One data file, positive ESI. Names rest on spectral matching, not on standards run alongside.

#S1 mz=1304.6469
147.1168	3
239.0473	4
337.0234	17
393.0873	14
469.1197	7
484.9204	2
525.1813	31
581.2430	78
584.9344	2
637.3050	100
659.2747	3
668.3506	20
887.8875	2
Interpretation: Not annotated. RT = 7.3 min

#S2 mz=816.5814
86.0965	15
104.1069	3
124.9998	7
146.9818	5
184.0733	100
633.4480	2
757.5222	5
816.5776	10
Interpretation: No annotation. RT = 8.3 min

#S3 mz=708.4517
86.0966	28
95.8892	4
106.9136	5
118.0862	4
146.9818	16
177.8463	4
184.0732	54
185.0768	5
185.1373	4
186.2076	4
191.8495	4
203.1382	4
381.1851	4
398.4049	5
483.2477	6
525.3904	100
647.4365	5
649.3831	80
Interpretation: Not annotated. RT = 6.8 min

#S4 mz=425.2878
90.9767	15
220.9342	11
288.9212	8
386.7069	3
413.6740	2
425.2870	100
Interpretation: Not annotated. RT = 7.1 min

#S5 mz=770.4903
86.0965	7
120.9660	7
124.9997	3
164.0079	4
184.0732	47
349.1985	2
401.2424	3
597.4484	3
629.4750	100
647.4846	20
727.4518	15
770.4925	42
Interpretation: Not annotated. RT = 8.0 min

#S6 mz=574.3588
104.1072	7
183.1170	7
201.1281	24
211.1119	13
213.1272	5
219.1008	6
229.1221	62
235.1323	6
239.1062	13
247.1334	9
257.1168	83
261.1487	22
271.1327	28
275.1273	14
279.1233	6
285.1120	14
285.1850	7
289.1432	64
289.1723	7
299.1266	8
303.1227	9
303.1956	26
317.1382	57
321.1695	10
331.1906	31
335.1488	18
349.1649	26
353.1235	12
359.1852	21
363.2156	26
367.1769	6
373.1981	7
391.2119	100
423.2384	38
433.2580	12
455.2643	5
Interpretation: Not annotated. RT = 6.5 min

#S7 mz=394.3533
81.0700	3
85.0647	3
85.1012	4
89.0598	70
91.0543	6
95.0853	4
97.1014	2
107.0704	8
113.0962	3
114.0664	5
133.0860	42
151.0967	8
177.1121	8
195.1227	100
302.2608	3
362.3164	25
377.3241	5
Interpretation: C21H48NO5+; most likely C21H44O5 as [M+NH4]+. No structure assigned. Class: Organooxygen compounds. RT = 6.2 min.
Structure candidates for C21H44O5 [M+NH4]+, most likely first: 2-[2-[2-(2-tridecoxyethoxy)ethoxy]ethoxy]ethanol, CCCCCCCCCCCCCOCCOCCOCCOCCO: 0.13; 2-[2-[2-(2-tridecan-7-yloxyethoxy)ethoxy]ethoxy]ethanol, CCCCCCC(CCCCCC)OCCOCCOCCOCCO: 0.06; CCCCCCCCCCCC(C)OCCOCCOCCOCCO (in silico): 0.04; none of these: 0.77
Fragment ions: 195.1227 = C8H19O5+ loss of C13H29N; 151.0967 = C6H15O4+; 107.0704 = C4H11O3+; 91.0543 = C7H7+; 85.1012 = C6H13+

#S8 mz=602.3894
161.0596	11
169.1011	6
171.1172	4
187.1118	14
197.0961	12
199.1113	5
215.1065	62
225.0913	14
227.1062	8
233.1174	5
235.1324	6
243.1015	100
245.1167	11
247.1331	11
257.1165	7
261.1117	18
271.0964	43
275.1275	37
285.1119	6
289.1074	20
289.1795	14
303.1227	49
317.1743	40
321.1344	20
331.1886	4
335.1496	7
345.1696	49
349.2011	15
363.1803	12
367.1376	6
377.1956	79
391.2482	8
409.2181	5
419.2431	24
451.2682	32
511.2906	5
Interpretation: No confident match or formula. RT = 7.6 min

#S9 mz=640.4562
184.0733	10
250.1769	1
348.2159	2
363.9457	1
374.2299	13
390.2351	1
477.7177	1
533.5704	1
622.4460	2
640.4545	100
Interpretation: Not annotated. RT = 7.6 min

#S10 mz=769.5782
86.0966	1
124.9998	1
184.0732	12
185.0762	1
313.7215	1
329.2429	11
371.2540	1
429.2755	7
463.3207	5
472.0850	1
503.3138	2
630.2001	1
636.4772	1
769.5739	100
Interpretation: Unassigned. RT = 7.9 min

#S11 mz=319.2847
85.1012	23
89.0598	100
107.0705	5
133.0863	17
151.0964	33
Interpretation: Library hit: Triethylene Glycol Monododecyl Ether; C18H38O4; [M+H]+; C(COCCO)OCCOCCCCCCCCCCCC. Branching and double-bond position are not determined by this spectrum. RT = 5.9 min.
Fragment ions: 151.0964 = C6H15O4+ loss of C12H24; 107.0705 = C4H11O3+; 85.1012 = C6H13+

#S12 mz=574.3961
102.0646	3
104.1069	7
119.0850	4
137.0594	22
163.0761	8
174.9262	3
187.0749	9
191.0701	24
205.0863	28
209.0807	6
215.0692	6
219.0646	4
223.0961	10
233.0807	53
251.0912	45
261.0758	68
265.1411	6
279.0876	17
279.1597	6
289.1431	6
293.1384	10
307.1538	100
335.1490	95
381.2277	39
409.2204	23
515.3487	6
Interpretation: Unassigned. RT = 7.3 min

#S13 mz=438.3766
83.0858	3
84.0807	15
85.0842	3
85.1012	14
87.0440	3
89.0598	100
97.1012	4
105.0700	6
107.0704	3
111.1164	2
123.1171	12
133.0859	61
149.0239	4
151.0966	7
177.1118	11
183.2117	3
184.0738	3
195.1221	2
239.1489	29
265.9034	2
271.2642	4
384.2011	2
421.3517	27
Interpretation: C23H52NO6+; most likely C23H48O6 as [M+NH4]+. No structure assigned. Class: Organooxygen compounds. RT = 6.4 min.
Structure candidates for C23H48O6 [M+NH4]+, most likely first: 2-[2-[2-[2-(2-tridecoxyethoxy)ethoxy]ethoxy]ethoxy]ethanol, CCCCCCCCCCCCCOCCOCCOCCOCCOCCO: 0.30; none of these: 0.70
Fragment ions: 421.3517 = C23H49O6+ loss of NH3; 239.1489 = C10H23O6+ loss of C13H29N; 151.0966 = C6H15O4+; 123.1171 = C9H15+; 105.0700 = C8H9+; 85.1012 = C6H13+

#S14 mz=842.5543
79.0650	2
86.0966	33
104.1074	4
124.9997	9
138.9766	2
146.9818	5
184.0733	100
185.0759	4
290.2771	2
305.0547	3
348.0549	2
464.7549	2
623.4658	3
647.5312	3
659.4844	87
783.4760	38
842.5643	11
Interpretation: Unassigned. RT = 7.7 min

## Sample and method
Organism: Tunicata
Mass spectrometer: Q Exactive
Preparation in this study: Frozen tunicate tissue extracted with dichloromethane-methanol (2:1); reverse phase C18 LC, ESI positive, Q Exactive.
Method: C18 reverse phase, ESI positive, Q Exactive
Strain: Didemnum sp - Yellow
Material: tunicate tissue
Extract: dichloromethane-methanol (2:1)
Study: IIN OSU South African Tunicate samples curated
